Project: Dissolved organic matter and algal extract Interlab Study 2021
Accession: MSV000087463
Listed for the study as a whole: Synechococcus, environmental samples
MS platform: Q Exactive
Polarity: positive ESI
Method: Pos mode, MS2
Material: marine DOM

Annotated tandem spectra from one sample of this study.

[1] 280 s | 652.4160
{87.0457|14% (C4H7O2+); 89.0613|100% (C4H9O2+); 107.0719|4%; 131.0719|4% (C6H11O3+); 133.0875|57%; 177.1142|18% (C8H17O4+); 635.3906|3% (C28H59O15+ (NH3 lost))}
Identity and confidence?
Level 3: C28H58O15 | [M+NH4]+ | HO-PEG14-OH or isomer | OCCOCCOCCOCCOCCOCCOCCOCCOCCOCCOCCOCCOCCOCCO

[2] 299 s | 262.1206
{69.0715|10% (C5H9+); 86.0981|11% (C5H12N+); 97.0663|1% (C6H9O+); 148.0519|2% (C7H6N3O+); 149.0362|10% (C7H5N2O2+); 173.1098|5% (C11H13N2+ (C2H3NO3 lost)); 174.0683|2% (C9H8N3O+ (C4H8O2 lost)); 199.0888|4% (C12H11N2O+ (CH5NO2 lost)); 202.0633|13% (C10H8N3O2+ (C3H8O lost)); 203.0687|1%; 216.1162|4% (C12H14N3O+ (CH2O2 lost)); 217.0997|41% (C12H13N2O2+ (CH3NO lost)); 218.1025|3%; 220.0740|24% (C10H10N3O3+ (C3H6 lost)); 221.0773|1%; 230.1198|2%; 234.1264|18% (C12H16N3O2+ (CO lost)); 235.1287|1%; 262.1216|100% (precursor)}
Which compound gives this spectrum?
Imazapyr, C13H15N3O3, [M+H]+, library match (level 2). SMILES CC(C)C1(C)N=C(c2ncccc2C(=O)O)NC1=O

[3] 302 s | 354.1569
{83.0508|37% (C5H7O+); 95.0507|41% (C6H7O+); 105.0715|38% (C8H9+); 109.0663|43% (C7H9O+); 114.0930|61%; 119.0870|41% (C9H11+); 145.1030|45%; 147.0821|38% (C10H11O+); 159.0822|46% (C11H11O+); 159.1185|41% (C12H15+); 161.0979|43% (C11H13O+); 163.0770|40% (C10H11O2+); 173.0978|46% (C12H13O+); 177.0924|37% (C11H13O2+); 187.1140|42% (C13H15O+); 189.0929|55% (C12H13O2+); 191.1084|37% (C12H15O2+); 201.0930|40% (C13H13O2+); 203.1087|53% (C13H15O2+); 215.1087|40% (C14H15O2+); 217.0876|41% (C13H13O3+); 217.1243|37% (C14H17O2+); 231.1039|62% (C14H15O3+); 245.1198|43% (C15H17O3+); 273.1152|47% (C16H17O4+ (CH7NO3 lost)); 276.1266|48% (C15H18NO4+ (C2H6O3 lost)); 277.1128|36%; 291.1263|51% (C16H19O5+ (CH5NO2 lost)); 304.1214|43% (C16H18NO5+ (CH6O2 lost)); 308.1534|38% (C16H22NO5+ (CH2O2 lost)); 319.1212|46% (C17H19O6+ (H2O + NH3 lost)); 322.1326|60% (C16H20NO6+ (CH4O lost)); 323.1252|36%; 336.1482|82% (C17H22NO6+ (H2O lost)); 337.1302|67% (C17H21O7+ (NH3 lost)); 354.1588|100% (precursor)}
Annotation?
The ion is C17H24NO7+. Estimated probability 1.00.

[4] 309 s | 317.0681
{302.0453|93% (C15H10O7+•); 303.0485|13%; 317.0690|100% (precursor)}
What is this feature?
The ion is C16H13O7+. Estimated probability 1.00.

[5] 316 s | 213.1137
{71.0507|14% (C4H7O+); 79.0558|4%; 81.0351|3%; 91.0558|46% (C7H7+); 93.0715|10% (C7H9+); 95.0507|38% (C6H7O+); 97.0664|8% (C6H9O+); 99.0456|100% (C5H7O2+); 100.0490|3%; 105.0714|4% (C8H9+); 107.0871|10% (C8H11+); 109.0664|6% (C7H9O+); 111.0456|6% (C6H7O2+); 111.0820|5% (C7H11O+); 117.0714|5% (C9H9+ (C2H8O4 lost)); 121.0664|4%; 121.1027|4%; 125.0977|3%; 131.0870|19% (C10H11+ (CH6O4 lost)); 135.0819|25%; 149.0977|32% (C10H13O+ (CH2O2 + H2O lost)); 153.0564|6% (C8H9O3+ (C3H8O lost)); 153.0926|13% (C9H13O2+ (C2H4O2 lost)); 159.0822|6% (C11H11O+ (3 H2O lost)); 163.0769|4%; 167.0719|3%; 167.1085|10% (C10H15O2+ (CH2O2 lost)); 177.0929|53% (C11H13O2+ (2 H2O lost)); 178.0966|4%; 195.1036|30% (C11H15O3+ (H2O lost)); 213.1137|7% (precursor)}
What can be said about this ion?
Ion C11H17O4+, likely [M+H]+ of C11H16O4; structure open. Estimated probability 0.84.
Candidates for C11H16O4 [M+H]+, with the chance of each: 1-(2-methyl-5-oxooxolan-2-yl)hexane-2,5-dione, CC(=O)CCC(=O)CC1(C)CCC(=O)O1 28%; 4-[(2-methyl-5-oxooxolan-2-yl)methyl]pent-4-enoic acid, C=C(CCC(=O)O)CC1(C)CCC(=O)O1 4%; none of these 68%

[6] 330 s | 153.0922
{55.0194|7% (C3H3O+ (C6H10O lost)); 55.0557|3%; 67.0558|8% (C5H7+ (C4H6O2 lost)); 71.0507|5% (C4H7O+ (C5H6O lost)); 79.0558|24% (C6H7+ (C3H6O2 lost)); 83.0507|7% (C5H7O+ (C4H6O lost)); 83.0871|13% (C6H11+ (C3H2O2 lost)); 91.0558|8% (C7H7+ (C2H6O2 lost)); 93.0714|98% (C7H9+ (C2H4O2 lost)); 94.0747|6%; 95.0507|41% (C6H7O+ (C3H6O lost)); 107.0871|75% (C8H11+ (CH2O2 lost)); 108.0903|5%; 109.0663|6% (C7H9O+ (C2H4O lost)); 111.0820|29% (C7H11O+ (C2H2O lost)); 117.0714|8% (C9H9+ (2 H2O lost)); 125.0976|4%; 135.0819|100%; 136.0853|8%; 153.0926|51% (precursor)}
What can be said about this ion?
The ion is C9H13O2+. Estimated probability 1.00.

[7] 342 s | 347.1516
{81.0716|71% (C6H9+); 83.0508|54% (C5H7O+); 93.0714|63% (C7H9+); 95.0872|58% (C7H11+); 99.0456|54% (C5H7O2+); 105.0714|55% (C8H9+); 107.0872|64% (C8H11+); 109.0664|68% (C7H9O+); 119.0872|65% (C9H11+); 121.0664|56% (C8H9O+); 123.0822|60%; 133.1028|56%; 135.0820|57%; 145.1027|50%; 157.1029|69% (C12H13+); 159.1185|51% (C12H15+); 161.0978|52% (C11H13O+); 163.0769|50% (C10H11O2+); 167.0722|50% (C9H11O3+); 171.1183|63% (C13H15+); 173.0975|67% (C12H13O+); 185.0981|53% (C13H13O+); 199.1139|72% (C14H15O+); 213.0944|56% (C14H13O2+); 213.1297|71% (C15H17O+); 215.1091|56% (C14H15O2+); 227.1096|79% (C15H15O2+); 241.1254|83% (C16H17O2+); 255.1409|63% (C17H19O2+ (C2H4O4 lost)); 283.1360|51% (C18H19O3+ (CH2O2 + H2O lost)); 287.1327|83%; 301.1474|100% (C18H21O4+ (CH2O2 lost)); 315.0992|79%; 315.1358|75%; 329.1434|88% (C19H21O5+ (H2O lost)); 330.1378|60%}
Which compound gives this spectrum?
Ion C19H23O6+, likely [M+H]+ of C19H22O6; structure open. Estimated probability 0.96.

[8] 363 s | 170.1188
{55.0193|6% (C3H3O+); 55.0557|26% (C4H7+); 57.0714|7%; 58.0666|4% (C3H8N+); 67.0557|25% (C5H7+); 69.0350|9% (C4H5O+); 69.0714|7% (C5H9+); 72.0459|4% (C3H6NO+ (C6H10O lost)); 79.0557|41% (C6H7+ (C3H9NO2 lost)); 81.0714|16% (C6H9+ (C3H7NO2 lost)); 83.0507|4% (C5H7O+ (C4H9NO lost)); 83.0870|69% (C6H11+ (C3H5NO2 lost)); 86.0615|15%; 91.0556|3%; 93.0713|19% (C7H9+ (C2H7NO2 lost)); 97.1026|100% (C7H13+ (C2H3NO2 lost)); 98.1059|5%; 100.0771|7%; 100.1135|13% (C6H14N+ (C3H2O2 lost)); 107.0869|80% (C8H11+ (CH5NO2 lost)); 108.0903|5%; 109.0661|5% (C7H9O+ (C2H7NO lost)); 109.1026|11%; 111.0818|6% (C7H11O+ (C2H5NO lost)); 117.0712|5%; 124.1134|45% (C8H14N+ (CH2O2 lost)); 125.0974|77% (C8H13O+ (CH3NO lost)); 126.1007|5%; 135.0817|30%; 142.1239|28%; 152.1083|8% (C9H14NO+ (H2O lost)); 153.0923|13% (C9H13O2+ (NH3 lost)); 170.1190|39% (precursor)}
What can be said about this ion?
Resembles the [M+H-H2O]+ spectrum of Azelaic acid (O=C(O)CCCCCCCC(=O)O, m/z 171.1016); the precursor differs by +HN -O. 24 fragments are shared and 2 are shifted. That gives C9H16NO2+. The link is tentative.
